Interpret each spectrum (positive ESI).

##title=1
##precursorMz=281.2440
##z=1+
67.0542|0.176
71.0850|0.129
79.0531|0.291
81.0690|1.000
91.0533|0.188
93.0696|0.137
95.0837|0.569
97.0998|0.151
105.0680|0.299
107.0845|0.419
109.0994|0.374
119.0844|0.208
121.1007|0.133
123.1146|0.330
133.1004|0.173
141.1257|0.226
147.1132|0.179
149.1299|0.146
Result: Composition C18H33O2+; not identified further. Likely class: Fatty Acyls. Retention time: 7.8 min.
Annotated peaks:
149.1299: C11H17+
141.1257: C9H17O+
133.1004: C10H13+
123.1146: C9H15+
121.1007: C9H13+
119.0844: C9H11+
109.0994: C8H13+
107.0845: C8H11+
105.0680: C8H9+
97.0998: C7H13+
95.0837: C7H11+
93.0696: C7H9+
91.0533: C7H7+
81.0690: C6H9+
79.0531: C6H7+
71.0850: C5H11+
67.0542: C5H7+

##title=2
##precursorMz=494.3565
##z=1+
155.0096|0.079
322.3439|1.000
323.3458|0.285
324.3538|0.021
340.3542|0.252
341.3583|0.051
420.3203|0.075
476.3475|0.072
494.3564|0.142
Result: LPE O-20:1, C25H52NO6P, [M+H]+ (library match). The chain is known only by its carbons and double bonds. Belongs to ether lysophosphatidylethanolamine. Retention time: 8.4 min.
Annotated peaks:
494.3564: precursor
476.3475: C25H51NO5P+ loss of H2O
420.3203: C22H47NO4P+ loss of C3H6O2
340.3542: C22H46NO+
322.3439: C22H44N+
155.0096: C3H8O5P+

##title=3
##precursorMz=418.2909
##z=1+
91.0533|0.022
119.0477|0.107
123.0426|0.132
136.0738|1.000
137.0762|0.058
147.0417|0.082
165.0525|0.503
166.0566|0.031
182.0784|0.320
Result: Ion C25H40NO4+, likely [M+H]+ of C25H39NO4; structure open. Likely class: Carboxylic acids and derivatives. Retention time: 8.0 min.
Annotated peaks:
182.0784: C9H12NO3+
165.0525: C9H9O3+
147.0417: C9H7O2+
136.0738: C8H10NO+
123.0426: C7H7O2+
119.0477: C8H7O+

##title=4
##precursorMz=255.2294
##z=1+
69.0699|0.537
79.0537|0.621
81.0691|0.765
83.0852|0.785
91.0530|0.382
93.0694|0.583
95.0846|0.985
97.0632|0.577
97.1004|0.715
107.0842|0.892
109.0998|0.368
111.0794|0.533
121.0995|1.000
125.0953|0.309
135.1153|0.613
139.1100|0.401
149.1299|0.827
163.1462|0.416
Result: Composition C16H31O2+; not identified further. Likely class: Fatty Acyls. Retention time: 8.3 min.
Annotated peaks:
139.1100: C9H15O+
135.1153: C10H15+
125.0953: C8H13O+
121.0995: C9H13+
111.0794: C7H11O+
109.0998: C8H13+
107.0842: C8H11+
97.1004: C7H13+
97.0632: C6H9O+
95.0846: C7H11+
93.0694: C7H9+
91.0530: C7H7+
83.0852: C6H11+
81.0691: C6H9+
79.0537: C6H7+
69.0699: C5H9+

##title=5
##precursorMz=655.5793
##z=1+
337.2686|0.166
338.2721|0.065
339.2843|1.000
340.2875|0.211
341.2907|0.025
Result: Composition C38H80NaO6+; not identified further. Retention time: 8.8 min.

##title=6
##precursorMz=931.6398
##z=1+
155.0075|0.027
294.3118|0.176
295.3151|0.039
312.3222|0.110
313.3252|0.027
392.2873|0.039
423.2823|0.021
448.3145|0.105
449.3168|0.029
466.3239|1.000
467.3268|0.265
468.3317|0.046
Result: Composition C46H97N2O12P2+; not identified further. Retention time: 7.8 min.
Annotated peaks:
312.3222: C20H42NO+
294.3118: C20H40N+

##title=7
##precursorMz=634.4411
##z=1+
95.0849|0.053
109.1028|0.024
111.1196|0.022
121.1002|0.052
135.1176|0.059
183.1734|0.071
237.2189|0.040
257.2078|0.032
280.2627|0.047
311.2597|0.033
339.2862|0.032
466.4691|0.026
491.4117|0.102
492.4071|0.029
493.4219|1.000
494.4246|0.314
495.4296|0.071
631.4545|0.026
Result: PE 28:1, C33H64NO8P, [M+H]+; phosphatidylethanolamine by its class-specific fragments. Sum composition; the individual chains are not resolved. Retention time: 9.6 min.
Annotated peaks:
493.4219: C31H57O4+
280.2627: C18H34NO+
237.2189: C16H29O+
183.1734: C12H23O+
121.1002: C9H13+
95.0849: C7H11+

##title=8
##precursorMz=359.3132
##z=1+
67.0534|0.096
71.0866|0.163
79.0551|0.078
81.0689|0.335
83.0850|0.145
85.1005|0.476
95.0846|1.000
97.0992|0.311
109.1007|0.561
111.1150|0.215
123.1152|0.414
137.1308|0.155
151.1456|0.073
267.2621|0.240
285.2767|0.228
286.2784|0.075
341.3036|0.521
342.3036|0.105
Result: Level 3: C21H42O4 | [M+H]+ | MG 18:0 or isomer. Belongs to monoacylglycerol. Retention time: 9.1 min.
Annotated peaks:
341.3036: C21H41O3+ loss of H2O
285.2767: C18H37O2+ loss of C3H6O2
151.1456: C11H19+
137.1308: C10H17+
123.1152: C9H15+
111.1150: C8H15+
109.1007: C8H13+
97.0992: C7H13+
95.0846: C7H11+
85.1005: C6H13+
83.0850: C6H11+
81.0689: C6H9+
67.0534: C5H7+

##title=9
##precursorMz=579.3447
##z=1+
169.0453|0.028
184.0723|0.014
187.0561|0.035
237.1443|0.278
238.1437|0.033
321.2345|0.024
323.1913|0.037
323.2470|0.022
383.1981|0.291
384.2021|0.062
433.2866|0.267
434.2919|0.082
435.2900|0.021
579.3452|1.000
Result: Ion C30H52NaO9+, likely [M+Na]+ of C30H52O9; structure open. Likely class: Fatty Acyls. Retention time: 8.3 min.
Annotated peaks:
579.3452: precursor
433.2866: C24H42NaO5+
383.1981: C18H32NaO7+
321.2345: C18H34NaO3+
187.0561: C6H12NaO5+
169.0453: C6H10NaO4+

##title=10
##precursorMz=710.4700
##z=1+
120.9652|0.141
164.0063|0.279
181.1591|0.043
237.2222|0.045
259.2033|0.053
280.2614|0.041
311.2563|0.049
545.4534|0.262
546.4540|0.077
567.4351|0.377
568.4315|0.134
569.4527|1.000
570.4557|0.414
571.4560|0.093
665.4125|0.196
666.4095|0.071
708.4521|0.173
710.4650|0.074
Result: Fragments are those of a phosphatidylethanolamine. Mass fits PE 34:5, C39H68NO8P, as [M+H]+. Retention time: 9.9 min.
Annotated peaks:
710.4650: precursor
666.4095: C36H61NO8P+ loss of C3H8
665.4125: C37H62O8P+ loss of C2H7N
569.4527: C37H61O4+
545.4534: C35H61O4+
311.2563: C19H35O3+
280.2614: C18H34NO+
259.2033: C18H27O+

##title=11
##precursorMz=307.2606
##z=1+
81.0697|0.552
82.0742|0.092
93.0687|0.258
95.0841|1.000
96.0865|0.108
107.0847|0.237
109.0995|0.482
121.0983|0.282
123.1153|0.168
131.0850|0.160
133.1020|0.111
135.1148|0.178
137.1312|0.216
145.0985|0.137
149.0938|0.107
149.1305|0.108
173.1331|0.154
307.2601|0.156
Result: Composition C20H35O2+; not identified further. Likely class: Fatty Acyls. Retention time: 8.8 min.
Annotated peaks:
307.2601: precursor
149.1305: C11H17+
149.0938: C10H13O+
145.0985: C11H13+
137.1312: C10H17+
135.1148: C10H15+
131.0850: C10H11+
123.1153: C9H15+
109.0995: C8H13+
107.0847: C8H11+
95.0841: C7H11+
93.0687: C7H9+
81.0697: C6H9+

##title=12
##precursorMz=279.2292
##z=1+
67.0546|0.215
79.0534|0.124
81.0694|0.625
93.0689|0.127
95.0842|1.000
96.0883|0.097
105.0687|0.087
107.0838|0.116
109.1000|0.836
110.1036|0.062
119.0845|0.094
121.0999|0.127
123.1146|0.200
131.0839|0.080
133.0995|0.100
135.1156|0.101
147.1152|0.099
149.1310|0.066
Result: C18H30O2, seen as [M+H]+: FA 18:3. (fatty acid). Retention time: 8.2 min.
Annotated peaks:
149.1310: C11H17+
147.1152: C11H15+
135.1156: C10H15+
133.0995: C10H13+
131.0839: C10H11+
123.1146: C9H15+
121.0999: C9H13+
119.0845: C9H11+
109.1000: C8H13+
107.0838: C8H11+
105.0687: C8H9+
95.0842: C7H11+
93.0689: C7H9+
81.0694: C6H9+
79.0534: C6H7+
67.0546: C5H7+

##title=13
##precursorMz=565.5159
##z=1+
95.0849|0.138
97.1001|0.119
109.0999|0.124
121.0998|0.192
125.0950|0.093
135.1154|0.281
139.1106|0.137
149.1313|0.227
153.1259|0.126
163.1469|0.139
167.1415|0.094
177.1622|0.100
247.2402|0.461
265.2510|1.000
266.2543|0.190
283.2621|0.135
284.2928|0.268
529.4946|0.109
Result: Composition C36H69O4+; not identified further. Likely class: Fatty Acyls. Retention time: 9.0 min.
Annotated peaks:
529.4946: C36H65O2+ loss of 2 H2O
283.2621: C18H35O2+
265.2510: C18H33O+
247.2402: C18H31+
177.1622: C13H21+
167.1415: C11H19O+
163.1469: C12H19+
153.1259: C10H17O+
149.1313: C11H17+
139.1106: C9H15O+
135.1154: C10H15+
125.0950: C8H13O+
121.0998: C9H13+
109.0999: C8H13+
97.1001: C7H13+
95.0849: C7H11+

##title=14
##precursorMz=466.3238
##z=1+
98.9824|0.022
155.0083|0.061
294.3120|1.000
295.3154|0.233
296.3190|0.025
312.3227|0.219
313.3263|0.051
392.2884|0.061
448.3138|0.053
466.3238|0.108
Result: Composition C23H49NO6P+; not identified further. Likely class: Glycerophospholipids. Retention time: 7.7 min.
Annotated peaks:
466.3238: precursor
448.3138: C23H47NO5P+ loss of H2O
392.2884: C20H43NO4P+ loss of C3H6O2
312.3227: C20H42NO+
294.3120: C20H40N+
155.0083: C3H8O5P+

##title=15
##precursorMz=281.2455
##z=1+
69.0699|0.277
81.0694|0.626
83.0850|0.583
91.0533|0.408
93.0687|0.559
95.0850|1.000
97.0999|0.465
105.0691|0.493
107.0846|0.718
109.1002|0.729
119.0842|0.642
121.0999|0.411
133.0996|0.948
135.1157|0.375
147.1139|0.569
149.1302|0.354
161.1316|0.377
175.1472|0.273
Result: Composition C18H33O2+; not identified further. Likely class: Fatty Acyls. Retention time: 8.5 min.
Annotated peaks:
149.1302: C11H17+
147.1139: C11H15+
135.1157: C10H15+
133.0996: C10H13+
121.0999: C9H13+
119.0842: C9H11+
109.1002: C8H13+
107.0846: C8H11+
105.0691: C8H9+
97.0999: C7H13+
95.0850: C7H11+
93.0687: C7H9+
91.0533: C7H7+
83.0850: C6H11+
81.0694: C6H9+
69.0699: C5H9+

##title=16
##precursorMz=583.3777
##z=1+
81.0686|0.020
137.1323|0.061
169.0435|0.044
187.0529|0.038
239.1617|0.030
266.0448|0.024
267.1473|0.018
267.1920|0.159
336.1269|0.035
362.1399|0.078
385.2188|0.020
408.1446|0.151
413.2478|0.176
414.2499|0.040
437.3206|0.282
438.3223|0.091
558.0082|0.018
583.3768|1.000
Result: Ion C30H56NaO9+, likely [M+Na]+ of C30H56O9; structure open. Likely class: Fatty Acyls. Retention time: 8.8 min.
Structure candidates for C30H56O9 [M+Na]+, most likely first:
CCCCCCCCCCCC(CC(=O)OC(CCCCCCC)CC(=O)O)OC1OC(C)C(O)C(O)C1O 0.14
CCCCCCCCCC(CC(=O)O)OC(=O)CC(CCCCCCCCC)OC1OC(C)C(O)C(O)C1O 0.13
CCCCCCCCCCCC(CC(=O)O)OC(=O)CC(CCCCCCC)OC1OC(C)C(O)C(O)C1O (in silico) 0.03
other 0.70
Annotated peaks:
583.3768: precursor
437.3206: C24H46NaO5+
137.1323: C10H17+
81.0686: C6H9+

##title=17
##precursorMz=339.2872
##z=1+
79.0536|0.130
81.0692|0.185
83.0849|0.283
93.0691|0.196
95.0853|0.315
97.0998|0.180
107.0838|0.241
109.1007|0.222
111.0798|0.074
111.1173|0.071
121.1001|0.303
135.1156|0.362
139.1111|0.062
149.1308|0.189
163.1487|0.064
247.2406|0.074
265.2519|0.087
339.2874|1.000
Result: Composition C21H39O3+; not identified further. Likely class: Glycerolipids. Retention time: 8.6 min.
Annotated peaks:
339.2874: precursor
265.2519: C18H33O+ loss of C3H6O2
247.2406: C18H31+ loss of C3H8O3
149.1308: C11H17+
139.1111: C9H15O+
135.1156: C10H15+
121.1001: C9H13+
111.1173: C8H15+
111.0798: C7H11O+
109.1007: C8H13+
107.0838: C8H11+
97.0998: C7H13+
95.0853: C7H11+
93.0691: C7H9+
83.0849: C6H11+
81.0692: C6H9+
79.0536: C6H7+

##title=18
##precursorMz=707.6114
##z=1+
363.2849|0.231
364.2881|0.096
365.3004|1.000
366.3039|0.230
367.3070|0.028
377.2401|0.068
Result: Composition C42H84NaO6+; not identified further. Retention time: 9.0 min.

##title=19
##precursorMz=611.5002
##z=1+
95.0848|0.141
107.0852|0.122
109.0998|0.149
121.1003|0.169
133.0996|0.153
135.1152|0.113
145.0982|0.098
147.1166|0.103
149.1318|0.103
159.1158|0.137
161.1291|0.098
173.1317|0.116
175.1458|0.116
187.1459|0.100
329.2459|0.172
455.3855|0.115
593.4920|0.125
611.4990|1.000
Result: Tentative composition C40H67O4+. Retention time: 8.6 min.
Annotated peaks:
611.4990: precursor
593.4920: C40H65O3+ loss of H2O
455.3855: C31H51O2+
329.2459: C22H33O2+
187.1459: C14H19+
175.1458: C13H19+
173.1317: C13H17+
159.1158: C12H15+
149.1318: C11H17+
147.1166: C11H15+
135.1152: C10H15+
133.0996: C10H13+
121.1003: C9H13+
109.0998: C8H13+
107.0852: C8H11+
95.0848: C7H11+

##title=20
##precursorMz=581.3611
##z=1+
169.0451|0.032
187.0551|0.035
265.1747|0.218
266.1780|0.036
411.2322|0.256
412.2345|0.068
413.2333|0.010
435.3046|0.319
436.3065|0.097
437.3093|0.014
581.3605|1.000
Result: Ion C30H54NaO9+, likely [M+Na]+ of C30H54O9; structure open. Likely class: Fatty Acyls. Retention time: 8.4 min.
Structure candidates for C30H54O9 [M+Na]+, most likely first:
CCCCCCC=CCCCC(CC(=O)OC(CCCCCCC)CC(=O)O)OC1OC(C)C(O)C(O)C1O 0.24
other 0.76
Annotated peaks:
581.3605: precursor
435.3046: C24H44NaO5+
265.1747: C14H26NaO3+
187.0551: C6H12NaO5+
169.0451: C6H10NaO4+

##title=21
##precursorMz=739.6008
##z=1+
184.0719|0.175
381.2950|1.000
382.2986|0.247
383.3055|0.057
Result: Composition C42H84NaO8+; not identified further. Retention time: 9.1 min.

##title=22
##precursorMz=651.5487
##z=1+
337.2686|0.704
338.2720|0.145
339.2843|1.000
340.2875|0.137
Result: Composition C38H76NaO6+; not identified further. Likely class: Fatty Acyls. Retention time: 8.8 min.

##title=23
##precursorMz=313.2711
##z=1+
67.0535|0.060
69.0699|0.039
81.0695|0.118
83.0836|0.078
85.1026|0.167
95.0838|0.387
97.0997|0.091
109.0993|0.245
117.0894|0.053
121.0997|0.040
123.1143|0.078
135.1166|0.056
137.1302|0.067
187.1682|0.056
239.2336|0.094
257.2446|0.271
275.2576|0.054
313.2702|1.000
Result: Composition C19H37O3+; not identified further. Retention time: 8.4 min.
Annotated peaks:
313.2702: precursor
275.2576: C16H35O3+ loss of C3H2
257.2446: C16H33O2+ loss of C3H4O
239.2336: C16H31O+ loss of C3H6O2
187.1682: C11H23O2+
137.1302: C10H17+
135.1166: C10H15+
123.1143: C9H15+
121.0997: C9H13+
117.0894: C6H13O2+
109.0993: C8H13+
97.0997: C7H13+
95.0838: C7H11+
83.0836: C6H11+
81.0695: C6H9+
69.0699: C5H9+
67.0535: C5H7+

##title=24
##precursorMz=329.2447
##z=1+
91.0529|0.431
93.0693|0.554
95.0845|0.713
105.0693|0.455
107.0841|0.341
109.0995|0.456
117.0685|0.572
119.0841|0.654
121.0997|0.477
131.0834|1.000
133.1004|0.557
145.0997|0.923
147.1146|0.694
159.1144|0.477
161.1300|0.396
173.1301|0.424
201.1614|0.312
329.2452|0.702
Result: [M+H]+ of FA 22:6, C22H32O2; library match, given at the level the spectrum supports. Double-bond position and branching are not determined. (fatty acid). Retention time: 8.4 min.
Annotated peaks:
329.2452: precursor
201.1614: C15H21+
173.1301: C13H17+
161.1300: C12H17+
159.1144: C12H15+
147.1146: C11H15+
145.0997: C11H13+
133.1004: C10H13+
131.0834: C10H11+
121.0997: C9H13+
119.0841: C9H11+
117.0685: C9H9+
109.0995: C8H13+
107.0841: C8H11+
105.0693: C8H9+
95.0845: C7H11+
93.0693: C7H9+
91.0529: C7H7+

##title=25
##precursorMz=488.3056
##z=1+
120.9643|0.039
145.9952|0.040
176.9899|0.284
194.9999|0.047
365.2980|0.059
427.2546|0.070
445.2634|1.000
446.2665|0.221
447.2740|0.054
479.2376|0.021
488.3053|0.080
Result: Composition C23H48NNaO6P+; not identified further. Likely class: Glycerophospholipids. Retention time: 7.8 min.
Annotated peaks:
488.3053: precursor
445.2634: C21H43NaO6P+ loss of C2H5N
427.2546: C21H41NaO5P+ loss of C2H7NO
365.2980: C21H42NaO3+
194.9999: C3H9NaO6P+
176.9899: C3H7NaO5P+

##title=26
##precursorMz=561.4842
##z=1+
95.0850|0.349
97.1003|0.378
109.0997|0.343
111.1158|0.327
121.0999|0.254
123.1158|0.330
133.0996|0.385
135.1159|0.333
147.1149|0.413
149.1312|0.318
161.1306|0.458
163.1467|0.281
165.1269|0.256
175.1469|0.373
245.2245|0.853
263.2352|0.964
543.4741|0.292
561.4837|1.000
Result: Composition C36H65O4+; not identified further. Likely class: Fatty Acyls. Retention time: 8.5 min.
Annotated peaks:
561.4837: precursor
543.4741: C36H63O3+ loss of H2O
263.2352: C18H31O+
245.2245: C18H29+
175.1469: C13H19+
165.1269: C11H17O+
163.1467: C12H19+
161.1306: C12H17+
149.1312: C11H17+
147.1149: C11H15+
135.1159: C10H15+
133.0996: C10H13+
123.1158: C9H15+
121.0999: C9H13+
111.1158: C8H15+
109.0997: C8H13+
97.1003: C7H13+
95.0850: C7H11+

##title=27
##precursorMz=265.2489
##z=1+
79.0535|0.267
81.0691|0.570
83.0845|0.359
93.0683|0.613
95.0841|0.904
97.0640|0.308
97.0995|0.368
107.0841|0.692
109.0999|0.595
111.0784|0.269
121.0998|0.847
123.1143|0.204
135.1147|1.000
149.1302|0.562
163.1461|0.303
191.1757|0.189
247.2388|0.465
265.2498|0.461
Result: Composition C18H33O+; not identified further. Retention time: 7.7 min.
Annotated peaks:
265.2498: precursor
247.2388: C18H31+ loss of H2O
163.1461: C12H19+
149.1302: C11H17+
135.1147: C10H15+
123.1143: C9H15+
121.0998: C9H13+
111.0784: C7H11O+
109.0999: C8H13+
107.0841: C8H11+
97.0995: C7H13+
97.0640: C6H9O+
95.0841: C7H11+
93.0683: C7H9+
83.0845: C6H11+
81.0691: C6H9+
79.0535: C6H7+

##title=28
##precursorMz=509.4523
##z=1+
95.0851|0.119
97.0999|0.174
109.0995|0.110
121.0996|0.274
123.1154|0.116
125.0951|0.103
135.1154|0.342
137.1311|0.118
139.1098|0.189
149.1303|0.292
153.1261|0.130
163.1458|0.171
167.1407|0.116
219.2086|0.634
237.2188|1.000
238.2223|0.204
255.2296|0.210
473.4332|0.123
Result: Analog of *OC(CC=CCCCCCCCC(=O)O)CCCCCC with * = one 16:1 acyl chain; mass difference -26.0157, -C2H2. Likely C32H60O4, observed as [M+H]+. The formula is firmer than the structure. Retention time: 8.4 min.
Annotated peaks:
255.2296: C16H31O2+
237.2188: C16H29O+
219.2086: C16H27+
167.1407: C11H19O+
163.1458: C12H19+
153.1261: C10H17O+
149.1303: C11H17+
139.1098: C9H15O+
137.1311: C10H17+
135.1154: C10H15+
125.0951: C8H13O+
123.1154: C9H15+
121.0996: C9H13+

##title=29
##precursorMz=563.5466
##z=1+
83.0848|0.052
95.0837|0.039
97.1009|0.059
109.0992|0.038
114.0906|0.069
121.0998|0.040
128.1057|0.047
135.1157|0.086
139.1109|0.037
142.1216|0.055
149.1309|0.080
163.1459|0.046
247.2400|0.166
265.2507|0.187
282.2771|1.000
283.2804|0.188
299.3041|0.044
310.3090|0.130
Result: Composition C36H71N2O2+; not identified further. Likely class: Fatty Acyls. Retention time: 8.5 min.
Annotated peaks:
310.3090: C20H40NO+
299.3041: C18H39N2O+
282.2771: C18H36NO+
265.2507: C18H33O+
247.2400: C18H31+
163.1459: C12H19+
149.1309: C11H17+
142.1216: C8H16NO+
135.1157: C10H15+
128.1057: C7H14NO+
114.0906: C6H12NO+
97.1009: C7H13+
83.0848: C6H11+

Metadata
Source given for the study: food metagenome
MS platform: maXis
Preparation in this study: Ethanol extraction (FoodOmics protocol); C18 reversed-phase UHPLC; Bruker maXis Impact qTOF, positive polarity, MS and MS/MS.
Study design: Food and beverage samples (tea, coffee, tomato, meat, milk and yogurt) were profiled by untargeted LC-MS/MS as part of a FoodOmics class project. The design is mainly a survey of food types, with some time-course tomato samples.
This injection: method: C18 reversed-phase UHPLC, maXis Impact, positive mode; material: turkey; extract: ethanol
Project: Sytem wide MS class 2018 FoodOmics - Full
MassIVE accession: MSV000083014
